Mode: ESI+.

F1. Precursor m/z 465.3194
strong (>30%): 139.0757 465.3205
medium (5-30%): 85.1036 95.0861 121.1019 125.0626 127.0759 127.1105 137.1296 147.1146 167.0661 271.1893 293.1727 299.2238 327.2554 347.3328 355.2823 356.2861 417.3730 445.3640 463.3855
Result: Unassigned. tR 575 s.

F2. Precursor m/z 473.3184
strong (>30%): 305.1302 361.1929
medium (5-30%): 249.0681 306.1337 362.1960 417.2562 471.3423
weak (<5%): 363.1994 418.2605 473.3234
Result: C29H46O3P+; most likely C29H45O3P as [M+H]+. No structure assigned. Class: Benzene and substituted derivatives. Confidence 0.94. tR 569 s.
Peak formulas, by exact mass: 417.2562 C25H38O3P+ (C4H8 lost); 361.1929 C21H30O3P+; 305.1302 C17H22O3P+; 249.0681 C13H14O3P+
Candidates for C29H45O3P [M+H]+, with the chance of each: CC(C)(C)c1ccc(OP(C)(=O)Oc2ccc(C(C)(C)C)cc2C(C)(C)C)c(C(C)(C)C)c1: 25%; bis(2,4-ditert-butylphenyl) methyl phosphite, COP(Oc1ccc(C(C)(C)C)cc1C(C)(C)C)Oc1ccc(C(C)(C)C)cc1C(C)(C)C: 14%; Cc1cc(C(C)(C)C)c(OP(O)Oc2ccc(C(C)(C)C)cc2C(C)(C)C)c(C(C)(C)C)c1: 11%; other: 50%

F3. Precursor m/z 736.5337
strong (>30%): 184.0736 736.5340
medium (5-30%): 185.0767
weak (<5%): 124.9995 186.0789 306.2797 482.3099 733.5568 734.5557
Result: Unassigned. tR 578 s.

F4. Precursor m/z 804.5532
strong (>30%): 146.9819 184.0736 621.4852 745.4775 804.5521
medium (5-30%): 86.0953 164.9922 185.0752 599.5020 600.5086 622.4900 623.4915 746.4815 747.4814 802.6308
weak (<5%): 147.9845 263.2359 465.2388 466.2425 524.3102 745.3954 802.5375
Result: Ion formula C44H80NNaO8P+; adduct and structure open. Class: Glycerophospholipids. Confidence 0.98. tR 551 s.
Peak formulas, by exact mass: 804.5521 precursor; 745.4775 C41H71NaO8P+ (C3H9N lost); 600.5086 C33H72NNaO4P+; 263.2359 C18H31O+; 164.9922 C2H7NaO5P+; 146.9819 C2H5NaO4P+

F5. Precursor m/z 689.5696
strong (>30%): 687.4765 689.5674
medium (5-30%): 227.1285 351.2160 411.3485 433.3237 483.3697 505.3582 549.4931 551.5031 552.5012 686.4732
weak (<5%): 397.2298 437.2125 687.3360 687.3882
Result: No annotation. tR 554 s.

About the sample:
Source given for the study: food metagenome
MS platform: maXis
Preparation in this study: Foods extracted in ethanol; C18 reversed-phase UHPLC on a Bruker maXis Impact, positive polarity LC-MS/MS.
Sample metadata: dose: 10x dilution; material: food; extract: ethanol; method: C18 RP-UHPLC, positive mode, maXis Impact
Title: FOOD Project - Plate 1
